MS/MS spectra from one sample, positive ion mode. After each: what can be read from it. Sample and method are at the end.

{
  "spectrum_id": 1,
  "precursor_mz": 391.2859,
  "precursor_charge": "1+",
  "data": [[105.0702, 16, "C8H9+"], [109.1019, 16, "C8H13+"], [133.1017, 15, "C10H13+"], [137.0964, 17, "C9H13O+"], [145.1015, 17, "C11H13+"], [147.1172, 15, "C11H15+"], [149.0238, 100, "C8H5O3+"], [159.1174, 36, "C12H15+"], [161.1329, 16, "C12H17+"], [273.1860, 36, "C18H25O2+ (C6H14O2 lost)"], [291.1956, 24, "C18H27O3+ (C6H12O lost)"], [309.2588, 18, "C23H33+ (CH6O4 lost)"], [337.2527, 24], [355.2639, 95, "C24H35O2+ (2 H2O lost)"]]
}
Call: The ion is C24H39O4+. Class: Steroids and steroid derivatives. Estimated probability 1.00. Retention 1123 s.

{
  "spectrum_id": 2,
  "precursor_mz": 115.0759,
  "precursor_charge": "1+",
  "data": [[55.0553, 21, "C4H7+ (C2H4O2 lost)"], [57.0344, 4], [59.0501, 9, "C3H7O+ (C3H4O lost)"], [69.0346, 2], [69.0708, 100, "C5H9+ (CH2O2 lost)"], [70.0661, 12], [73.0657, 20, "C4H9O+ (C2H2O lost)"], [75.0270, 11], [79.0551, 4], [93.0373, 11], [97.0293, 6], [97.0655, 53, "C6H9O+ (H2O lost)"], [115.0760, 19, "C6H11O2+ precursor"]]
}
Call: Level 4: C6H10O2 | [M+H]+. Retention 1123 s.

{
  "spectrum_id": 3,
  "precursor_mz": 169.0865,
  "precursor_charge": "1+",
  "data": [[69.0708, 11, "C5H9+ (C4H4O3 lost)"], [81.0707, 46, "C6H9+ (C3H4O3 lost)"], [93.0705, 22, "C7H9+ (C2H4O3 lost)"], [95.0863, 29, "C7H11+ (C2H2O3 lost)"], [107.0862, 59, "C8H11+ (CH2O3 lost)"], [109.0654, 100, "C7H9O+ (C2H4O2 lost)"], [109.1023, 22], [111.0446, 17, "C6H7O2+ (C3H6O lost)"], [123.0812, 34, "C8H11O+ (CH2O2 lost)"], [123.1175, 31], [133.1016, 7], [151.0757, 14, "C9H11O2+ (H2O lost)"], [151.1129, 22], [169.0867, 19, "C9H13O3+ precursor"]]
}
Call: C9H13O3+; most likely C9H12O3 as [M+H]+. No structure assigned. Estimated probability 0.77. Retention 1123 s.

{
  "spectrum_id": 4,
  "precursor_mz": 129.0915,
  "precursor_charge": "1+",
  "data": [[55.0187, 6, "C3H3O+ (C4H10O lost)"], [55.0553, 70, "C4H7+ (C3H6O2 lost)"], [59.0502, 19, "C3H7O+ (C4H6O lost)"], [69.0344, 6, "C4H5O+ (C3H8O lost)"], [69.0708, 84, "C5H9+ (C2H4O2 lost)"], [71.0501, 36, "C4H7O+ (C3H6O lost)"], [73.0657, 5, "C4H9O+ (C3H4O lost)"], [83.0499, 24, "C5H7O+ (C2H6O lost)"], [83.0864, 100, "C6H11+ (CH2O2 lost)"], [84.0452, 7], [101.0604, 6, "C5H9O2+ (C2H4 lost)"], [111.0446, 30], [111.0810, 33, "C7H11O+ (H2O lost)"], [129.0917, 20, "C7H13O2+ precursor"]]
}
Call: C7H13O2+; most likely C7H12O2 as [M+H]+. No structure assigned. Estimated probability 0.90. Retention 1124 s.

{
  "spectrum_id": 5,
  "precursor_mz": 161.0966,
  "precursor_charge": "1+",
  "data": [[55.0552, 8, "C4H7+ (C7H6O lost)"], [87.0449, 7], [97.0656, 6, "C6H9O+ (C5H4 lost)"], [101.0603, 12], [105.0703, 13, "C8H9+ (C3H4O lost)"], [110.0281, 5], [119.0858, 8, "C9H11+ (C2H2O lost)"], [125.0599, 10], [133.0654, 40, "C9H9O+ (C2H4 lost)"], [161.0965, 100, "C11H13O+ precursor"]]
}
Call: The ion is C11H13O+. Estimated probability 0.99. Retention 1125 s.
Candidates for C11H14O2 [M+H-H2O]+, with the chance of each: 3-(4-ethylphenyl)propanoic Acid, CCc1ccc(CCC(=O)O)cc1: 0.11 | Ethyl 3-phenylpropionate, CCOC(=O)CCc1ccccc1: 0.04 | none of these: 0.85

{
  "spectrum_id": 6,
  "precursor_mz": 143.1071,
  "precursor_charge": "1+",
  "data": [[54.0349, 23], [55.0552, 81, "C4H7+ (C4H8O2 lost)"], [69.0708, 54, "C5H9+ (C3H6O2 lost)"], [71.0502, 26, "C4H7O+ (C4H8O lost)"], [79.0186, 22], [83.0499, 23, "C5H7O+ (C3H8O lost)"], [83.0864, 73, "C6H11+ (C2H4O2 lost)"], [85.0656, 79, "C5H9O+ (C3H6O lost)"], [97.0656, 72, "C6H9O+ (C2H6O lost)"], [97.1018, 100, "C7H13+ (CH2O2 lost)"], [107.0861, 25, "C8H11+ (2 H2O lost)"], [125.0604, 41], [125.0966, 47, "C8H13O+ (H2O lost)"], [143.1072, 27, "C8H15O2+ precursor"]]
}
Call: C8H15O2+; most likely C8H14O2 as [M+H]+. No structure assigned. Estimated probability 0.82. Retention 1125 s.

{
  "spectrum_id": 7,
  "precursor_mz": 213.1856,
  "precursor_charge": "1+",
  "data": [[69.0709, 39, "C5H9+ (C8H16O2 lost)"], [81.0707, 28, "C6H9+ (C7H16O2 lost)"], [83.0863, 39, "C6H11+ (C7H14O2 lost)"], [93.0706, 23, "C7H9+ (C6H16O2 lost)"], [95.0862, 48, "C7H11+ (C6H14O2 lost)"], [97.0657, 34, "C6H9O+ (C7H16O lost)"], [97.1019, 31, "C7H13+ (C6H12O2 lost)"], [107.0862, 22, "C8H11+ (C5H14O2 lost)"], [111.0810, 25, "C7H11O+ (C6H14O lost)"], [121.1017, 29], [135.1174, 63, "C10H15+ (C3H10O2 lost)"], [177.1644, 27, "C13H21+ (2 H2O lost)"], [195.1755, 37, "C13H23O+ (H2O lost)"], [213.1854, 100, "C13H25O2+ precursor"]]
}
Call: The ion is C13H25O2+. Estimated probability 1.00. Retention 1126 s.
Candidates, with the chance of each: 13-Hydroxytridecanoic acid, O=C(O)CCCCCCCCCCCCO as [M+H-H2O]+: 0.04 | delta-Tridecalactone, CCCCCCCCC1CCCC(=O)O1 as [M+H]+: 0.04 | 8-hydroxytridecanoic acid, CCCCCC(O)CCCCCCC(=O)O as [M+H-H2O]+: 0.03 | none of these: 0.89

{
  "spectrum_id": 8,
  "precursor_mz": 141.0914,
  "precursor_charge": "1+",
  "data": [[57.0708, 20, "C4H9+ (C4H4O2 lost)"], [67.0552, 22, "C5H7+ (C3H6O2 lost)"], [71.0501, 8, "C4H7O+ (C4H6O lost)"], [81.0706, 29, "C6H9+ (C2H4O2 lost)"], [83.0865, 8, "C6H11+ (C2H2O2 lost)"], [85.0291, 20, "C4H5O2+ (C4H8 lost)"], [95.0499, 19, "C6H7O+ (C2H6O lost)"], [95.0862, 100, "C7H11+ (CH2O2 lost)"], [97.0656, 10, "C6H9O+ (C2H4O lost)"], [99.0812, 28, "C6H11O+ (C2H2O lost)"], [123.0812, 38, "C8H11O+ (H2O lost)"], [123.1169, 17], [126.9725, 8], [141.0916, 38, "C8H13O2+ precursor"]]
}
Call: C8H13O2+; most likely C8H12O2 as [M+H]+. No structure assigned. Estimated probability 0.79. Retention 1126 s.

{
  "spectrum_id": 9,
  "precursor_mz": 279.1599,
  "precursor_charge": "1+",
  "data": [[57.0709, 15], [67.0551, 9, "C5H7+"], [81.0707, 15, "C6H9+ (C10H14O4 lost)"], [95.0499, 7], [95.0863, 22, "C7H11+ (C9H12O4 lost)"], [107.0864, 3], [109.1017, 8, "C8H13+ (C8H10O4 lost)"], [121.1016, 5, "C9H13+ (C7H10O4 lost)"], [135.1175, 3, "C10H15+ (C6H8O4 lost)"], [149.0238, 100, "C8H5O3+ (C8H18O lost)"], [221.1902, 3], [225.0437, 3], [227.0228, 5], [279.1578, 2, "C16H23O4+ precursor"]]
}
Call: [M+H]+ of C16H22O4. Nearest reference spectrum Dibutyl phthalate, CCCCOC(=O)c1ccccc1C(=O)OCCCC; the fit is partial, so an isomer is as likely. Alternative with the same formula: Diisobutyl phthalate (CC(C)COC(=O)c1ccccc1C(=O)OCC(C)C). (Benzenoids / Benzene and substituted derivatives). Retention 1126 s.

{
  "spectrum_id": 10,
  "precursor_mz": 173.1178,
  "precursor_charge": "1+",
  "data": [[67.0551, 38, "C5H7+ (C4H10O3 lost)"], [71.0500, 10, "C4H7O+ (C5H10O2 lost)"], [71.0864, 14], [81.0706, 25, "C6H9+ (C3H8O3 lost)"], [85.0655, 12, "C5H9O+ (C4H8O2 lost)"], [95.0863, 41, "C7H11+ (C2H6O3 lost)"], [97.0654, 29, "C6H9O+ (C3H8O2 lost)"], [99.0811, 10, "C6H11O+ (C3H6O2 lost)"], [109.0656, 14, "C7H9O+ (C2H8O2 lost)"], [109.1018, 100, "C8H13+ (CH2O2 + H2O lost)"], [113.0602, 10, "C6H9O2+ (C3H8O lost)"], [127.0760, 31, "C7H11O2+ (C2H6O lost)"], [127.1124, 10, "C8H15O+ (CH2O2 lost)"], [155.1075, 12, "C9H15O2+ (H2O lost)"]]
}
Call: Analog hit: FA 9:2 | [M+H]+ | delta +18.0106 | +H2O. Ion formula C9H17O3+. The scaffold is a hypothesis. Retention 1127 s.

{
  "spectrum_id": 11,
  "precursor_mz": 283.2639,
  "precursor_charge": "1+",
  "data": [[57.0709, 43, "C4H9+"], [69.0708, 40, "C5H9+"], [71.0864, 30, "C5H11+"], [81.0707, 41, "C6H9+"], [83.0864, 37, "C6H11+"], [89.0605, 100], [95.0863, 80, "C7H11+ (C11H24O2 lost)"], [97.1021, 24, "C7H13+ (C11H22O2 lost)"], [107.0860, 25, "C8H11+ (C10H24O2 lost)"], [109.1017, 45, "C8H13+ (C10H22O2 lost)"], [121.1018, 25, "C9H13+ (C9H22O2 lost)"], [133.0868, 31], [135.1175, 24, "C10H15+ (C8H20O2 lost)"], [283.2644, 45, "C18H35O2+ precursor"]]
}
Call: C18H35O2+; most likely C18H34O2 as [M+H]+. No structure assigned. Estimated probability 0.82. Retention 1128 s.

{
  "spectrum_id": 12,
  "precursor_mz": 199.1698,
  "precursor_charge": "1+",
  "data": [[55.0552, 19, "C4H7+ (C8H16O2 lost)"], [57.0707, 20, "C4H9+ (C8H14O2 lost)"], [69.0708, 100, "C5H9+ (C7H14O2 lost)"], [81.0706, 23, "C6H9+ (C6H14O2 lost)"], [83.0863, 36, "C6H11+ (C6H12O2 lost)"], [93.0708, 20, "C7H9+ (C5H14O2 lost)"], [95.0861, 20, "C7H11+ (C5H12O2 lost)"], [97.1017, 29, "C7H13+ (C5H10O2 lost)"], [107.0862, 10, "C8H11+ (C4H12O2 lost)"], [111.1174, 51, "C8H15+ (C4H8O2 lost)"], [121.1016, 18, "C9H13+ (C3H10O2 lost)"], [123.0810, 25], [163.1488, 32, "C12H19+ (2 H2O lost)"], [199.1701, 16, "C12H23O2+ precursor"]]
}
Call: The ion is C12H23O2+. Estimated probability 1.00. Retention 1128 s.

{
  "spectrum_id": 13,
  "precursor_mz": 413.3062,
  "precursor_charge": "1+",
  "data": [[83.0861, 7, "C6H11+"], [95.0862, 10, "C7H11+"], [97.1018, 8, "C7H13+"], [107.0862, 10, "C8H11+"], [109.1014, 20, "C8H13+"], [119.0859, 7, "C9H11+"], [253.1975, 6, "C19H25+ (C8H16O3 lost)"], [269.1890, 7], [301.2176, 7, "C20H29O2+ (C7H12O lost)"], [313.1781, 31], [331.1871, 10], [373.1476, 7], [395.2957, 54, "C27H39O2+ (H2O lost)"], [413.3093, 100, "C27H41O3+ precursor"]]
}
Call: The ion is C27H41O3+. Estimated probability 0.97. Retention 1128 s.
Candidates for C27H40O3 [M+H]+, with the chance of each: CC(CO)CC1=C2CC3C4CC=C5CC(O)CCC5(C)C4CCC3(C)C2C(C)C1=O: 0.16 | CC(C)C(=O)CCC(C)C1CCC2C3C4OC4C4=CC(=O)CCC4(C)C3CCC12C: 0.07 | none of these: 0.77

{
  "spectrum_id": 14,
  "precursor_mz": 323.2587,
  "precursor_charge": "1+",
  "data": [[69.0709, 6, "C5H9+"], [81.0708, 16, "C6H9+"], [83.0866, 6, "C6H11+"], [95.0861, 7, "C7H11+"], [107.0865, 4, "C8H11+"], [109.1021, 8, "C8H13+"], [111.0810, 100, "C7H11O+"], [121.1016, 4, "C9H13+"], [123.1175, 4, "C9H15+"], [135.1176, 5, "C10H15+ (C10H20O3 lost)"], [137.0240, 33], [137.0581, 4], [221.1549, 45, "C14H21O2+ (C6H14O lost)"], [284.1943, 4]]
}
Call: The ion is C20H35O3+. Estimated probability 1.00. Retention 1128 s.

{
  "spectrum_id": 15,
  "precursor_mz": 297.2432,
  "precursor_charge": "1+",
  "data": [[57.0709, 50, "C4H9+"], [67.0551, 31, "C5H7+"], [69.0708, 30, "C5H9+"], [71.0865, 36, "C5H11+"], [81.0344, 73, "C5H5O+"], [81.0707, 73, "C6H9+"], [83.0863, 40, "C6H11+"], [85.1018, 28, "C6H13+"], [95.0497, 100, "C6H7O+"], [95.0862, 94, "C7H11+"], [109.1018, 56, "C8H13+ (C10H20O3 lost)"], [121.1019, 27, "C9H13+ (C9H20O3 lost)"], [221.1905, 34, "C15H25O+ (C3H8O2 lost)"], [279.2323, 39, "C18H31O2+ (H2O lost)"]]
}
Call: The ion is C18H33O3+. Estimated probability 1.00. Retention 1129 s.

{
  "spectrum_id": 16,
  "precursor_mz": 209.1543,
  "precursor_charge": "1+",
  "data": [[69.0709, 7, "C5H9+ (C8H12O2 lost)"], [81.0710, 8, "C6H9+ (C7H12O2 lost)"], [95.0864, 6, "C7H11+ (C6H10O2 lost)"], [107.0865, 10, "C8H11+ (C5H10O2 lost)"], [109.1017, 8, "C8H13+ (C5H8O2 lost)"], [121.1019, 21, "C9H13+ (C4H8O2 lost)"], [131.0862, 7, "C10H11+ (C3H10O2 lost)"], [135.0814, 23, "C9H11O+ (C4H10O lost)"], [149.0601, 6], [149.0972, 9, "C10H13O+ (C3H8O lost)"], [153.0915, 100, "C9H13O2+ (C4H8 lost)"], [163.1123, 6, "C11H15O+ (C2H6O lost)"], [191.1066, 8], [209.1542, 37, "C13H21O2+ precursor"]]
}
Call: The ion is C13H21O2+. Estimated probability 1.00. Retention 1130 s.

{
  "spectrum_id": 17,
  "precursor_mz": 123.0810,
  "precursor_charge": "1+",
  "data": [[67.0551, 12, "C5H7+ (C3H4O lost)"], [79.0551, 31, "C6H7+ (C2H4O lost)"], [81.0707, 41, "C6H9+ (C2H2O lost)"], [88.0235, 3], [95.0499, 17, "C6H7O+ (C2H4 lost)"], [95.0861, 12, "C7H11+ (CO lost)"], [96.0457, 2], [105.0344, 3], [123.0810, 100, "C8H11O+ precursor"]]
}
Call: C8H11O+; most likely C8H10O as [M+H]+. No structure assigned. Estimated probability 0.99. Retention 1132 s.
Candidates for C8H10O [M+H]+, with the chance of each: 4-Ethylphenol, CCc1ccc(O)cc1: 0.07 | 1-Phenylethanol, CC(O)c1ccccc1: 0.07 | 2-Ethylphenol, CCc1ccccc1O: 0.04 | 2-Methylbenzyl alcohol, Cc1ccccc1CO: 0.03 | none of these: 0.79

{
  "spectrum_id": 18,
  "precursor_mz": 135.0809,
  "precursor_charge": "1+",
  "data": [[59.0501, 23, "C3H7O+ (C6H4 lost)"], [73.0293, 5], [73.0657, 78], [79.0550, 22, "C6H7+ (C3H4O lost)"], [89.0605, 15], [91.0548, 15, "C7H7+ (C2H4O lost)"], [93.0704, 16, "C7H9+ (C2H2O lost)"], [95.0500, 35, "C6H7O+ (C3H4 lost)"], [105.0453, 18], [105.0706, 4, "C8H9+ (CH2O lost)"], [107.0498, 100, "C7H7O+ (C2H4 lost)"], [107.0861, 29, "C8H11+ (CO lost)"], [117.0705, 4], [135.0810, 35, "C9H11O+ precursor"]]
}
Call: The ion is C9H11O+. Estimated probability 1.00. Retention 1132 s.

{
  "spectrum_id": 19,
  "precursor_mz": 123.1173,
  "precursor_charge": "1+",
  "data": [[55.0551, 4, "C4H7+ (C5H8 lost)"], [67.0551, 42, "C5H7+ (C4H8 lost)"], [79.0187, 26], [79.0550, 68, "C6H7+ (C3H8 lost)"], [81.0707, 100, "C6H9+ (C3H6 lost)"], [95.0499, 40], [95.0862, 26, "C7H11+ (C2H4 lost)"], [116.1555, 6], [123.1172, 29, "C9H15+ precursor"]]
}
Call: The ion is C9H15+. Estimated probability 1.00. Retention 1132 s.

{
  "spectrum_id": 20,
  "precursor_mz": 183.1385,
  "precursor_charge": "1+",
  "data": [[55.0551, 12, "C4H7+ (C7H12O2 lost)"], [57.0709, 7, "C4H9+ (C7H10O2 lost)"], [67.0552, 30, "C5H7+ (C6H12O2 lost)"], [71.0500, 8, "C4H7O+ (C7H12O lost)"], [81.0706, 41, "C6H9+ (C5H10O2 lost)"], [83.0862, 17, "C6H11+ (C5H8O2 lost)"], [95.0862, 100, "C7H11+ (C4H8O2 lost)"], [105.0341, 16], [109.1018, 51, "C8H13+ (C3H6O2 lost)"], [113.9642, 19], [123.0811, 34, "C8H11O+ (C3H8O lost)"], [123.1176, 29, "C9H15+ (C2H4O2 lost)"], [141.9589, 14], [165.0917, 12]]
}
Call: C11H19O2+; most likely C11H18O2 as [M+H]+. No structure assigned. Estimated probability 0.92. Retention 1133 s.

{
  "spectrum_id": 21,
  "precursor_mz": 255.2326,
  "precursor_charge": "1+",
  "data": [[57.0708, 73, "C4H9+ (C12H22O2 lost)"], [67.0552, 48, "C5H7+ (C11H24O2 lost)"], [69.0707, 82, "C5H9+ (C11H22O2 lost)"], [71.0864, 65, "C5H11+ (C11H20O2 lost)"], [81.0706, 86, "C6H9+ (C10H22O2 lost)"], [83.0863, 98, "C6H11+ (C10H20O2 lost)"], [95.0862, 100, "C7H11+ (C9H20O2 lost)"], [97.0654, 42, "C6H9O+ (C10H22O lost)"], [97.1018, 72, "C7H13+ (C9H18O2 lost)"], [107.0863, 52, "C8H11+ (C8H20O2 lost)"], [109.1017, 89, "C8H13+ (C8H18O2 lost)"], [121.1016, 76, "C9H13+ (C7H18O2 lost)"], [123.1174, 49, "C9H15+ (C7H16O2 lost)"], [135.1171, 70, "C10H15+ (C6H16O2 lost)"]]
}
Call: The ion is C16H31O2+. Estimated probability 1.00. Retention 1134 s.

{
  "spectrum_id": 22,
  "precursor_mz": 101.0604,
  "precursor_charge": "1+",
  "data": [[55.0552, 93, "C4H7+ (CH2O2 lost)"], [59.0501, 27, "C3H7O+ (C2H2O lost)"], [60.0453, 11], [83.0499, 100, "C5H7O+ (H2O lost)"], [101.0604, 36, "C5H9O2+ precursor"]]
}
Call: The ion is C5H9O2+. Estimated probability 1.00. Retention 1135 s.

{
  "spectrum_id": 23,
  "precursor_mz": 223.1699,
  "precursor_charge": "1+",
  "data": [[67.0551, 25, "C5H7+ (C9H16O2 lost)"], [81.0707, 32, "C6H9+ (C8H14O2 lost)"], [93.0706, 90, "C7H9+ (C7H14O2 lost)"], [95.0498, 34, "C6H7O+ (C8H16O lost)"], [95.0863, 42, "C7H11+ (C7H12O2 lost)"], [107.0862, 75, "C8H11+ (C6H12O2 lost)"], [109.1017, 45, "C8H13+ (C6H10O2 lost)"], [121.1019, 37, "C9H13+ (C5H10O2 lost)"], [135.0808, 47, "C9H11O+ (C5H12O lost)"], [149.0237, 79], [149.0965, 42, "C10H13O+ (C4H10O lost)"], [163.1485, 100, "C12H19+ (C2H4O2 lost)"], [187.1489, 27, "C14H19+ (2 H2O lost)"], [205.1592, 39, "C14H21O+ (H2O lost)"]]
}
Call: The ion is C14H23O2+. Estimated probability 1.00. Retention 1137 s.

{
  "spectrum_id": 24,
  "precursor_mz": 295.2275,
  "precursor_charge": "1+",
  "data": [[67.0551, 35, "C5H7+"], [81.0707, 80, "C6H9+"], [83.0865, 24, "C6H11+"], [93.0707, 48, "C7H9+"], [95.0863, 100, "C7H11+"], [107.0861, 41, "C8H11+ (C10H20O3 lost)"], [109.1018, 48, "C8H13+ (C10H18O3 lost)"], [121.1018, 69, "C9H13+ (C9H18O3 lost)"], [123.1173, 30, "C9H15+ (C9H16O3 lost)"], [133.1015, 25, "C10H13+ (C8H18O3 lost)"], [135.1173, 56, "C10H15+ (C8H16O3 lost)"], [149.1330, 34, "C11H17+ (C7H14O3 lost)"], [187.1487, 27], [277.2174, 65, "C18H29O2+ (H2O lost)"]]
}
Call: The ion is C18H31O3+. Estimated probability 1.00. Retention 1137 s.

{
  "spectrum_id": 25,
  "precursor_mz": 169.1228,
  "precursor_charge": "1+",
  "data": [[57.0708, 17, "C4H9+ (C6H8O2 lost)"], [71.0500, 7, "C4H7O+ (C6H10O lost)"], [81.0707, 54, "C6H9+ (C4H8O2 lost)"], [85.1021, 7, "C6H13+ (C4H4O2 lost)"], [93.0706, 23, "C7H9+ (C3H8O2 lost)"], [95.0863, 35, "C7H11+ (C3H6O2 lost)"], [107.0861, 61, "C8H11+ (C2H6O2 lost)"], [109.0654, 100, "C7H9O+ (C3H8O lost)"], [109.1015, 28, "C8H13+ (C2H4O2 lost)"], [111.0445, 29, "C6H7O2+ (C4H10 lost)"], [123.0809, 44, "C8H11O+ (C2H6O lost)"], [123.1176, 36, "C9H15+ (CH2O2 lost)"], [133.1017, 17, "C10H13+ (2 H2O lost)"], [151.1125, 21, "C10H15O+ (H2O lost)"]]
}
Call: C10H17O2+; most likely C10H16O2 as [M+H]+. No structure assigned. Estimated probability 0.94. Retention 1137 s.
Candidates for C10H16O2 [M+H]+, with the chance of each: diosphenol, CC1=C(O)C(=O)C(C(C)C)CC1: 0.11 | Geranic acid, CC(C)=CCCC(C)=CC(=O)O: 0.05 | Massoia lactone, CCCCCC1CC=CC(=O)O1: 0.04 | none of these: 0.80

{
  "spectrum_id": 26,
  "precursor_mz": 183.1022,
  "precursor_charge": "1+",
  "data": [[57.0708, 25, "C4H9+ (C6H6O3 lost)"], [67.0551, 26, "C5H7+ (C5H8O3 lost)"], [71.0864, 12, "C5H11+ (C5H4O3 lost)"], [81.0707, 34, "C6H9+ (C4H6O3 lost)"], [95.0864, 100, "C7H11+ (C3H4O3 lost)"], [105.0343, 39, "C7H5O+ (C3H10O2 lost)"], [109.1017, 52, "C8H13+ (C2H2O3 lost)"], [113.9644, 31], [123.0811, 67, "C8H11O+ (C2H4O2 lost)"], [123.1174, 56], [137.0965, 25, "C9H13O+ (CH2O2 lost)"], [165.0917, 30, "C10H13O2+ (H2O lost)"], [165.1281, 14], [183.1021, 24, "C10H15O3+ precursor"]]
}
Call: C10H15O3+; most likely C10H14O3 as [M+H]+. No structure assigned. Estimated probability 0.96. Retention 1137 s.

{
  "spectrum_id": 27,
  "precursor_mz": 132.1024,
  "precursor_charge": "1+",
  "data": [[69.0707, 3], [86.0972, 100, "C5H12N+ (CH2O2 lost)"], [88.0050, 24], [89.0027, 11], [97.0102, 11], [98.0079, 3], [105.0710, 3], [115.9648, 3]]
}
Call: C6H14NO2+; most likely C6H13NO2 as [M+H]+. No structure assigned. Estimated probability 1.00. Retention 1138 s.
Candidates for C6H13NO2 [M+H]+, with the chance of each: Leucine, CC(C)CC(N)C(=O)O: 0.07 | Isoleucine, CCC(C)C(N)C(=O)O: 0.06 | Norleucine, CCCCC(N)C(=O)O: 0.04 | none of these: 0.83

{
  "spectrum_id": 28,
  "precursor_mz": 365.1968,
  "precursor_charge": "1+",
  "data": [[81.0711, 5, "C6H9+"], [93.0707, 5, "C7H9+"], [133.1012, 5, "C10H13+"], [169.0861, 5, "C9H13O3+ (C11H16O3 lost)"], [225.7720, 4], [229.1962, 17, "C17H25+ (C3H4O6 lost)"], [245.1911, 8, "C17H25O+ (C3H4O5 lost)"], [273.1861, 82, "C18H25O2+ (C2H4O4 lost)"], [301.1808, 100, "C19H25O3+ (CH2O2 + H2O lost)"], [309.8516, 5], [310.6648, 4], [329.1757, 95, "C20H25O4+ (2 H2O lost)"], [343.3434, 5], [347.1879, 8, "C20H27O5+ (H2O lost)"]]
}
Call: C20H29O6+; most likely C20H28O6 as [M+H]+. No structure assigned. Estimated probability 0.70. Retention 1138 s.
Candidates for C20H28O6 [M+H]+, with the chance of each: Gibberellin A100, C=C1C(O)C23CC1(O)CCC2C1(C)CCCC(C)(C(=O)O)C1C3C(=O)O: 0.07 | C=C1CCC2C(C)(C(=O)O)CCCC2(C)C1CCC(=CC(=O)O)C(=O)O: 0.03 | none of these: 0.90

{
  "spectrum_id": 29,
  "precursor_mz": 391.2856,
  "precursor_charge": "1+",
  "data": [[71.0863, 16, "C5H11+"], [105.0705, 11, "C8H9+"], [145.1017, 12, "C11H13+"], [147.1171, 13, "C11H15+"], [149.0238, 100, "C8H5O3+"], [159.1174, 22, "C12H15+"], [161.1332, 14, "C12H17+"], [173.1328, 13, "C13H17+"], [199.1488, 10, "C15H19+ (C9H20O4 lost)"], [273.1860, 26, "C18H25O2+ (C6H14O2 lost)"], [309.2599, 18, "C23H33+ (CH6O4 lost)"], [337.2536, 23, "C24H33O+ (3 H2O lost)"], [355.2643, 75, "C24H35O2+ (2 H2O lost)"], [373.2740, 11, "C24H37O3+ (H2O lost)"]]
}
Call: The ion is C24H39O4+. Class: Steroids and steroid derivatives. Estimated probability 1.00. Retention 1139 s.

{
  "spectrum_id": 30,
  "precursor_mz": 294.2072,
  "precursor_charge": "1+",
  "data": [[57.0709, 17, "C4H9+"], [81.0709, 3], [95.0863, 2], [161.0967, 32, "C11H13O+ (C6H15NO2 lost)"], [165.0552, 13, "C9H9O3+ (C8H19N lost)"], [175.1123, 9, "C12H15O+ (C5H13NO2 lost)"], [177.1280, 3], [179.1074, 2], [203.1075, 48], [221.1180, 100, "C13H17O3+ (C4H11N lost)"]]
}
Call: The ion is C17H28NO3+. Estimated probability 1.00. Retention 1139 s.

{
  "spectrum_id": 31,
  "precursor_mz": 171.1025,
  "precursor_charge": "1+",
  "data": [[55.0554, 28, "C4H7+ (C5H8O3 lost)"], [69.0709, 66, "C5H9+ (C4H6O3 lost)"], [83.0866, 45, "C6H11+ (C3H4O3 lost)"], [87.0451, 25, "C4H7O2+ (C5H8O lost)"], [93.0705, 49, "C7H9+ (C2H6O3 lost)"], [97.1021, 18, "C7H13+ (C2H2O3 lost)"], [107.0860, 39, "C8H11+ (CH2O2 + H2O lost)"], [111.0448, 20, "C6H7O2+ (C3H8O lost)"], [111.0810, 100, "C7H11O+ (C2H4O2 lost)"], [125.0965, 49, "C8H13O+ (CH2O2 lost)"], [135.1179, 22], [153.0920, 30, "C9H13O2+ (H2O lost)"], [153.1284, 11], [171.1008, 28, "C9H15O3+ precursor"]]
}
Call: C9H15O3+; most likely C9H14O3 as [M+H]+. No structure assigned. Estimated probability 0.93. Retention 1140 s.
Candidates for C9H14O3 [M+H]+, with the chance of each: 4-hydroxybut-2-enyl 2-methylbut-2-enoate, CC=C(C)C(=O)OCC=CCO: 0.18 | [(Z)-hex-2-enyl] 2-oxopropanoate, CCCC=CCOC(=O)C(C)=O: 0.04 | none of these: 0.78

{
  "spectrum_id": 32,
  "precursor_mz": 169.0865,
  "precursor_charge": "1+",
  "data": [[57.0710, 26, "C4H9+ (C5H4O3 lost)"], [67.0551, 9, "C5H7+ (C4H6O3 lost)"], [81.0708, 42, "C6H9+ (C3H4O3 lost)"], [93.0706, 22, "C7H9+ (C2H4O3 lost)"], [95.0864, 32, "C7H11+ (C2H2O3 lost)"], [107.0863, 67, "C8H11+ (CH2O3 lost)"], [109.0655, 100, "C7H9O+ (C2H4O2 lost)"], [109.1018, 24], [111.0447, 24, "C6H7O2+ (C3H6O lost)"], [123.0812, 42, "C8H11O+ (CH2O2 lost)"], [123.1175, 34], [127.0757, 16, "C7H11O2+ (C2H2O lost)"], [151.1122, 20], [169.0878, 29, "C9H13O3+ precursor"]]
}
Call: C9H13O3+; most likely C9H12O3 as [M+H]+. No structure assigned. Estimated probability 0.77. Retention 1140 s.

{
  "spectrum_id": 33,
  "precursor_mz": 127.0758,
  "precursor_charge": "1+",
  "data": [[57.0344, 24, "C3H5O+ (C4H6O lost)"], [57.0708, 34, "C4H9+ (C3H2O2 lost)"], [67.0551, 34, "C5H7+ (C2H4O2 lost)"], [69.0707, 25, "C5H9+ (C2H2O2 lost)"], [71.0500, 20, "C4H7O+ (C3H4O lost)"], [79.0549, 20, "C6H7+ (CH4O2 lost)"], [81.0342, 6, "C5H5O+ (C2H6O lost)"], [81.0709, 100, "C6H9+ (CH2O2 lost)"], [85.0654, 37, "C5H9O+ (C2H2O lost)"], [99.0814, 12, "C6H11O+ (CO lost)"], [109.0290, 7], [109.0653, 46, "C7H9O+ (H2O lost)"], [109.1017, 73], [127.0762, 37, "C7H11O2+ precursor"]]
}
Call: The ion is C7H11O2+. Estimated probability 1.00. Co-elutes with scan 32, which gives this ion as a fragment: possibly formed in the source. Retention 1140 s.

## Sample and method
Source given for the study: C57BL/6
Acquired on: Q-Exactive
Study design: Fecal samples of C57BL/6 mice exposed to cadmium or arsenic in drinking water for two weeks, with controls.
Method: nanoLC Q-Exactive positive DDA
Study: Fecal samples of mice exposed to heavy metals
